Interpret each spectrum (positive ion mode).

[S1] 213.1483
67.0547 69 C5H7+
69.0703 36 C5H9+
79.0545 25 C6H7+
81.0701 100 C6H9+
83.0857 40 C6H11+
93.0700 72 C7H9+
95.0856 35 C7H11+
97.0649 22 C6H9O+
107.0856 42 C8H11+
121.1013 27 C9H13+ loss of C3H8O3
133.1013 25 C10H13+ loss of C2H8O3
135.1168 25 C10H15+ loss of C2H6O3
149.1326 71 C11H17+ loss of CH2O2 + H2O
159.1170 27 C12H15+ loss of 3 H2O
What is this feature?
The ion is C12H21O3+. (p = 1.00). RT = 229 s

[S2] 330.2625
67.0546 48 C5H7+
81.0701 60 C6H9+
93.0701 30 C7H9+
95.0857 46 C7H11+
107.0858 26 C8H11+
109.1013 63 C8H13+
121.1013 29 C9H13+
135.1170 30 C10H15+
149.1327 38 C11H17+
155.1068 30 C9H15O2+
173.1177 100 C9H17O3+
195.1384 34
277.2160 53 C18H29O2+ loss of 2 H2O + NH3
295.2266 28 C18H31O3+ loss of H2O + NH3
Which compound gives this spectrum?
Likely formula C18H32O4 ([M+NH4]+, ion C18H36NO4+). (p = 0.96). RT = 229 s

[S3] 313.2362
67.0546 74 C5H7+
69.0703 38 C5H9+
81.0701 67 C6H9+
83.0858 37 C6H11+
93.0700 53 C7H9+
95.0856 55 C7H11+
107.0855 42 C8H11+
109.1013 81 C8H13+
121.1012 38 C9H13+
139.1117 42 C9H15O+
149.1326 42 C11H17+
173.1179 53
277.2158 100 C18H29O2+ loss of 2 H2O
295.2245 44 C18H31O3+ loss of H2O
What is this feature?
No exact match. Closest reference: FA 18:2;O3 ([M+H-H2O]+ 311.2217), shifted by +2.0157 (+H2). That gives C18H33O4+. The scaffold is a hypothesis. RT = 229 s

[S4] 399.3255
81.0700 22 C6H9+
95.0856 17 C7H11+
107.0856 16 C8H11+
109.1014 39 C8H13+
127.1119 17 C8H15O+
133.1015 14 C10H13+
145.1014 24 C11H13+
159.1169 22 C12H15+
213.1643 17 C16H21+
227.1799 15 C17H23+
255.2117 14 C19H27+
381.3155 100 C27H41O+ loss of H2O
382.3188 31
399.3251 29 precursor
Identity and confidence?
The ion is C27H43O2+. (p = 0.99). RT = 230 s

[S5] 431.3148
81.0700 12 C6H9+
95.0857 19 C7H11+
105.0698 12 C8H9+
107.0858 12 C8H11+
119.0856 19 C9H11+
133.1014 13 C10H13+
145.1011 20 C11H13+
147.1169 13 C11H15+
159.1168 19 C12H15+
161.1324 12 C12H17+
213.1637 15 C16H21+
227.1798 12 C17H23+
413.3054 100 C27H41O3+ loss of H2O
414.3094 41
Which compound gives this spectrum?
The ion is C27H43O4+. (p = 1.00). RT = 231 s

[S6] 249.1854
67.0549 21 C5H7+
79.0545 25 C6H7+
81.0702 32 C6H9+
91.0543 17 C7H7+
93.0700 42 C7H9+
95.0858 22 C7H11+
107.0856 42 C8H11+
121.1012 77 C9H13+
124.0871 25
125.0904 16
133.1014 15 C10H13+
135.1170 30 C10H15+
137.0959 17 C9H13O+
249.1850 100 precursor
Identity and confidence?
The ion is C16H25O2+. (p = 1.00). RT = 231 s

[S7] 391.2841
81.0701 16 C6H9+
95.0855 12 C7H11+
109.1012 11 C8H13+
133.1011 12 C10H13+
135.1168 13 C10H15+
145.1012 13 C11H13+
147.1168 17 C11H15+
159.1169 38 C12H15+
161.1325 19 C12H17+
173.1325 14 C13H17+
337.2523 21 C24H33O+ loss of 3 H2O
355.2633 100 C24H35O2+ loss of 2 H2O
356.2665 30
373.2738 21 C24H37O3+ loss of H2O
Which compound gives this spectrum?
Likely formula C24H38O4 ([M+H]+, ion C24H39O4+). (p = 0.81). RT = 233 s.
Candidates for C24H38O4 [M+H]+, with the chance of each: 3beta,6beta-Dihydroxychol-4-en-24-oic Acid, CC(CCC(=O)O)C1CCC2C3CC(O)C4=CC(O)CCC4(C)C3CCC12C: 0.06; 3beta,7beta-Dihydroxychol-5-en-24-oic Acid, CC(CCC(=O)O)C1CCC2C3C(O)C=C4CC(O)CCC4(C)C3CCC12C: 0.06; none of these: 0.88

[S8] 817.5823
81.0701 7 C6H9+
135.1169 5 C10H15+
145.1013 5 C11H13+
147.1169 9 C11H15+
159.1170 19 C12H15+
161.1327 12 C12H17+
173.1327 7 C13H17+
213.1640 6 C16H21+
319.2416 7 C24H31+
337.2525 16 C24H33O+
355.2636 100 C24H35O2+
356.2668 23
373.2741 44 C24H37O3+
374.2774 10
Identity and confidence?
The ion is C48H81O10+. Likely class: Steroids and steroid derivatives. (p = 1.00). RT = 234 s.
Candidates for C24H40O5 [2M+H]+, with the chance of each: Muricholic acid, CC(CCC(=O)O)C1CCC2C3C(O)C(O)C4CC(O)CCC4(C)C3CCC12C: 0.30; none of these: 0.70

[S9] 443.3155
81.0701 60 C6H9+
93.0700 43 C7H9+
95.0857 75 C7H11+
105.0700 45 C8H9+
107.0855 81 C8H11+
119.0856 58 C9H11+
121.1012 55 C9H13+
133.1013 46 C10H13+
147.1171 48 C11H15+
149.1328 45 C11H17+
159.1171 45 C12H15+
161.1326 61 C12H17+
173.1325 74 C13H17+
425.3048 100 C28H41O3+ loss of H2O
What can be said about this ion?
The ion is C28H43O4+. (p = 1.00). RT = 235 s

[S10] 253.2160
55.0548 41 C4H7+
69.0703 100 C5H9+
81.0701 78 C6H9+
83.0858 76 C6H11+
95.0857 76 C7H11+
97.1013 80 C7H13+
109.1013 47 C8H13+
121.1013 58 C9H13+
133.1013 40 C10H13+
135.1169 50 C10H15+
147.1170 41
217.1955 68 C16H25+ loss of 2 H2O
235.2056 48 C16H27O+ loss of H2O
253.2164 43 precursor
Which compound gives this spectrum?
The ion is C16H29O2+. Likely class: Fatty Acyls. (p = 1.00). RT = 235 s

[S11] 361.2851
67.0546 27 C5H7+
72.0811 75 C4H10N+
81.0702 31 C6H9+
95.0857 17 C7H11+
109.1014 14 C8H13+
147.0806 16 C10H11O+
163.0759 15 C10H11O2+
175.0759 20 C11H11O2+
234.0218 16
245.1904 16 C17H25O+
273.1851 23 C18H25O2+ loss of C4H12N2
290.2120 14 C18H28NO2+ loss of C4H9N
344.2583 65 C22H34NO2+ loss of NH3
361.2853 100 precursor
Which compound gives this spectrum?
The ion is C22H37N2O2+. (p = 0.99). RT = 237 s

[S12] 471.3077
81.0701 53
95.0856 72 C7H11+
107.0857 62 C8H11+
119.0856 65 C9H11+
121.1013 55 C9H13+
133.1013 59 C10H13+
140.0683 73
145.1012 63 C11H13+
147.1169 72 C11H15+
159.1168 75 C12H15+
161.1327 75 C12H17+
173.1326 100 C13H17+
175.1480 54 C13H19+
187.1481 84 C14H19+
Best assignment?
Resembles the [M+H-H2O]+ spectrum of Arjungenin (CC1(C)CCC2(C(=O)O)CCC3(C)C(=CCC4C5(C)CC(O)C(O)C(C)(CO)C5CCC43C)C2C1O, m/z 487.3418); the precursor differs by -CH4. That gives C29H43O5+. The formula is firmer than the structure. RT = 237 s

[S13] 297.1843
67.0546 8 C5H7+
81.0700 13 C6H9+
93.0701 9 C7H9+
95.0855 12 C7H11+
131.0855 7 C10H11+
145.1012 47 C11H13+
195.1171 15 C15H15+
232.9282 14
236.1561 15
237.1620 9 C18H21+ loss of C2H4O2
251.1796 23 C19H23+ loss of CH2O2
279.2317 10
282.1612 14
297.1842 100 precursor
Best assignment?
The ion is C20H25O2+. Likely class: Prenol lipids. (p = 1.00). RT = 238 s

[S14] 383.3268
67.0546 7 C5H7+
70.0655 21 C4H8N+
72.0811 67 C4H10N+
73.0651 4 C4H9O+
81.0701 9 C6H9+
93.0700 5 C7H9+
95.0856 9 C7H11+
109.1013 5 C8H13+
121.1012 5 C9H13+
348.2900 57 C22H38NO2+ loss of H2O + NH3
349.2934 16
365.3166 100 C22H41N2O2+ loss of H2O
366.3199 29
Annotation?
Likely formula C22H42N2O3 ([M+H]+, ion C22H43N2O3+). (p = 0.97). RT = 238 s

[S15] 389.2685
95.0856 26 C7H11+
145.1011 18 C11H13+
227.1439 18 C16H19O+
235.1482 20
245.1539 24 C16H21O2+
253.1585 17
271.1691 25 C18H23O2+
317.2256 30 C24H29+ loss of H8O4
335.2366 81 C24H31O+ loss of 3 H2O
336.2398 21
353.2480 100 C24H33O2+ loss of 2 H2O
354.2514 37
371.2585 52 C24H35O3+ loss of H2O
389.2699 19 precursor
Identity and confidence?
The ion is C24H37O4+. (p = 1.00). RT = 239 s

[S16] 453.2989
95.0856 32 C7H11+
107.0857 21 C8H11+
119.0857 28 C9H11+
121.1013 30 C9H13+
133.1012 27 C10H13+
145.1013 30 C11H13+
147.1169 18 C11H15+
159.1170 40 C12H15+
161.1327 21 C12H17+
173.1327 32 C13H17+
175.1483 46 C13H19+
187.1482 100 C14H19+
201.1639 24 C15H21+
453.2991 37 precursor
Identity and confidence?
The ion is C29H41O4+. (p = 1.00). RT = 239 s

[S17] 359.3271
69.0703 9 C5H9+
72.0448 5 C3H6NO+
72.0811 52 C4H10N+
81.0701 14 C6H9+
83.0855 6 C6H11+
95.0856 13 C7H11+
109.1012 10 C8H13+
121.1015 5 C9H13+
202.1439 48 C10H20NO3+
324.2895 100 C20H38NO2+ loss of H2O + NH3
325.2927 21
341.3165 93 C20H41N2O2+ loss of H2O
342.3241 18
359.3273 78 precursor
Annotation?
Likely formula C20H42N2O3 ([M+H]+, ion C20H43N2O3+). (p = 0.98). RT = 241 s.
Candidates for C20H42N2O3 [M+H]+, with the chance of each: NCCCCNC(=O)CCCCCCCCC(O)CCCCCCO (in silico): 0.09; NCCCCNC(=O)CCCCCCCC(O)CCCCCCCO (in silico): 0.07; none of these: 0.84

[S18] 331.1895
95.0857 13 C7H11+
109.1013 15 C8H13+
135.1171 6 C10H15+
147.1171 16 C11H15+
157.1020 9 C12H13+
193.1222 12 C12H17O2+
203.1066 100 C13H15O2+
204.1105 14
215.1055 6 C14H15O2+
267.1749 10 C19H23O+ loss of CH2O2 + H2O
269.1898 12 C19H25O+ loss of CH2O3
285.1845 23 C19H25O2+ loss of CH2O2
313.1792 10 C20H25O3+ loss of H2O
331.1897 99 precursor
Which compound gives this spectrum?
Likely formula C20H26O4 ([M+H]+, ion C20H27O4+). (p = 0.70). RT = 241 s.
Candidates for C20H26O4 [M+H]+, with the chance of each: CC(C(=O)O)c1ccc2c(c1)CCC1C(C)(C(=O)O)CCCC21C: 0.23; 15-Hydroxy-7-oxodehydroabietic acid, CC(C)(O)c1ccc2c(c1)C(=O)CC1C(C)(C(=O)O)CCCC21C: 0.05; none of these: 0.72

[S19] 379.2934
67.0546 19 C5H7+
70.0654 17 C4H8N+
72.0811 49 C4H10N+
81.0701 19 C6H9+
95.0857 14 C7H11+
109.1013 12 C8H13+
175.0760 8 C11H11O2+
245.1900 10 C17H25O+
273.1854 10
290.2122 10 C18H28NO2+ loss of C4H11NO
344.2589 37 C22H34NO2+ loss of H2O + NH3
361.2851 100 C22H37N2O2+ loss of H2O
362.2888 28
379.2963 36 precursor
Best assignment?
Ion formula probably C22H39N2O3+. (p = 0.79). RT = 242 s

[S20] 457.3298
81.0701 51 C6H9+
95.0857 100 C7H11+
107.0856 65 C8H11+
109.1013 60 C8H13+
119.0857 67 C9H11+
121.1013 66 C9H13+
133.1013 80 C10H13+
145.1012 52 C11H13+
147.1169 52 C11H15+
159.1171 61 C12H15+
161.1326 97 C12H17+
173.1327 75 C13H17+
187.1480 52 C14H19+
205.1588 97 C14H21O+
What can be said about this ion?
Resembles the [M+H]+ spectrum of 3-Hydroxy-11-ursen-28,13-olide (CC1CCC23CCC4(C)C5(C)CCC6C(C)(C)C(O)CCC6(C)C5C=CC4(OC2=O)C3C1C, m/z 455.3520); the precursor differs by +O -CH2. That gives C29H44O4 ([M+H]+). Treat the relationship as a lead only. RT = 242 s

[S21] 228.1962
55.0548 15 C4H7+
67.0546 30 C5H7+
69.0702 22 C5H9+
81.0701 49 C6H9+
83.0857 43 C6H11+
95.0856 100 C7H11+
97.1012 31 C7H13+
109.1013 66 C8H13+
119.0857 18 C9H11+
133.1013 23 C10H13+ loss of C3H13NO2
147.1170 16 C11H15+ loss of C2H11NO2
175.1483 60 C13H19+ loss of 2 H2O + NH3
193.1224 17
193.1588 26 C13H21O+ loss of H2O + NH3
Identity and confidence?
The ion is C13H26NO2+. Likely class: Fatty Acyls. (p = 1.00). RT = 245 s

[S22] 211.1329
81.0337 100 C5H5O+
81.0701 23 C6H9+
83.0495 25 C5H7O+
83.0857 54 C6H11+
91.0544 24 C7H7+
95.0491 39 C6H7O+
105.0699 22 C8H9+
119.0856 22 C9H11+ loss of C3H8O3
147.1169 26 C11H15+ loss of CH2O2 + H2O
152.0068 27
168.0769 45
175.1121 31 C12H15O+ loss of 2 H2O
193.1223 69 C12H17O2+ loss of H2O
211.1326 30 precursor
What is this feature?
The ion is C12H19O3+. (p = 1.00). RT = 247 s

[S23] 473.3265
95.0856 22 C7H11+
97.0649 100 C6H9O+
119.0856 32 C9H11+
121.1013 24 C9H13+
133.1012 33 C10H13+
157.1014 21 C12H13+
159.1170 65 C12H15+
161.1326 51 C12H17+
173.1326 46 C13H17+
175.1482 24 C13H19+
199.1482 36 C15H19+
397.2740 41 C26H37O3+ loss of C3H8O2
437.3051 21 C29H41O3+ loss of 2 H2O
455.3159 44 C29H43O4+ loss of H2O
Annotation?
The ion is C29H45O5+. (p = 1.00). RT = 248 s

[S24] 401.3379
58.0656 28 C3H8N+
67.0547 15 C5H7+
70.0655 100 C4H8N+
81.0702 29 C6H9+
95.0858 27 C7H11+
109.1013 15 C8H13+
318.2798 16 C21H36NO+ loss of CH9NO3
336.2896 77 C21H38NO2+ loss of CH7NO2
337.2926 19
365.3170 95 C22H41N2O2+ loss of 2 H2O
366.3227 33
383.3295 55 C22H43N2O3+ loss of H2O
384.3303 21
401.3399 22 precursor
What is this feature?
Likely formula C22H44N2O4 ([M+H]+, ion C22H45N2O4+). (p = 0.96). RT = 250 s

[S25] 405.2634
81.0701 32 C6H9+
95.0856 45 C7H11+
105.0700 100 C8H9+
107.0856 38 C8H11+
121.1013 33 C9H13+
145.1013 43 C11H13+
147.1170 37 C11H15+
323.2370 34 C23H31O+ loss of CH6O4
341.2479 74 C23H33O2+ loss of CH2O2 + H2O
351.2329 52 C24H31O2+ loss of 3 H2O
359.2588 32 C23H35O3+ loss of CH2O2
369.2426 67 C24H33O3+ loss of 2 H2O
387.2532 78 C24H35O4+ loss of H2O
388.2569 29
Annotation?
The ion is C24H37O5+. (p = 1.00). RT = 251 s

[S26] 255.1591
57.0704 8 C4H9+
95.0857 5 C7H11+
109.1013 14 C8H13+
137.0962 7 C9H13O+
139.0753 12 C8H11O2+
149.1326 9 C11H17+
151.1483 9 C11H19+
167.1431 7 C11H19O+ loss of C3H4O3
191.1432 4 C13H19O+ loss of CH2O2 + H2O
195.1380 100 C12H19O2+ loss of C2H4O2
196.1414 15
255.1590 9 precursor
Which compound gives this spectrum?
Likely formula C14H22O4 ([M+H]+, ion C14H23O4+). (p = 0.90). RT = 251 s

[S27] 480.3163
75.0267 100 C3H7S+
92.0530 26 C3H10NS+
145.1015 11 C11H13+
243.1377 18 C16H19O2+
307.2407 13
317.1788 33 C16H29O4S+
331.0818 12
335.1892 75
335.2366 23 C24H31O+
353.2008 18
353.2477 21 C24H33O2+
444.2918 15 C27H42NO2S+ loss of 2 H2O
462.3061 13 C27H44NO3S+ loss of H2O
480.3146 49 precursor
Which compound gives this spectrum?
Likely formula C27H45NO4S ([M+H]+, ion C27H46NO4S+). (p = 0.95). RT = 252 s.
Candidates for C27H45NO4S [M+H]+, with the chance of each: CSCCNC(=O)CCC(C)C1CCC2C3C(O)CC4CC(O)CCC4(C)C3CC(=O)C12C (in silico): 0.22; none of these: 0.78

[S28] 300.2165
67.0546 14 C5H7+
69.0702 15 C5H9+
79.0545 27 C6H7+
81.0701 32 C6H9+
93.0700 43 C7H9+
95.0857 19 C7H11+
107.0856 32 C8H11+
121.1013 29 C9H13+
123.1170 14 C9H15+
163.1483 100 C12H19+
164.1516 16
187.1485 15 C14H19+
205.1591 14 C14H21O+ loss of C2H9NO3
283.1726 39
What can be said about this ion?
Likely formula C16H26O4 ([M+NH4]+, ion C16H30NO4+). (p = 0.99). RT = 252 s

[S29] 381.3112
69.0703 14 C5H9+
72.0811 49 C4H10N+
83.0857 6 C6H11+
151.0755 13 C9H11O2+
163.0755 15 C10H11O2+
175.1119 6 C12H15O+
247.2058 7 C17H27O+
275.2001 14
292.2268 25 C18H30NO2+ loss of C4H11NO
346.2743 43 C22H36NO2+ loss of H2O + NH3
347.2778 12
363.3009 100 C22H39N2O2+ loss of H2O
364.3047 27
381.3110 28 precursor
Best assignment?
Likely formula C22H40N2O3 ([M+H]+, ion C22H41N2O3+). (p = 0.95). RT = 252 s

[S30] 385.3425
67.0546 4 C5H7+
72.0811 55 C4H10N+
81.0701 7 C6H9+
95.0856 9 C7H11+
109.1012 4 C8H13+
121.1012 5 C9H13+
135.1169 4 C10H15+
350.3057 71 C22H40NO2+ loss of H2O + NH3
351.3090 18
367.3324 100 C22H43N2O2+ loss of H2O
368.3362 28
385.3428 23 precursor
What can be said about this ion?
Likely formula C22H44N2O3 ([M+H]+, ion C22H45N2O3+). (p = 0.98). RT = 254 s

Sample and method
Organism or sample type: Mus musculus
Mass spectrometer: Q Exactive
Study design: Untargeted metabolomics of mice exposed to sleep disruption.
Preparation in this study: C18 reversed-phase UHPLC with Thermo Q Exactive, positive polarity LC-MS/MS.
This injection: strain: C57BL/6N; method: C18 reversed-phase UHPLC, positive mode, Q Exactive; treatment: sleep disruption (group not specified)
Data set: ONR MouseStudy
MassIVE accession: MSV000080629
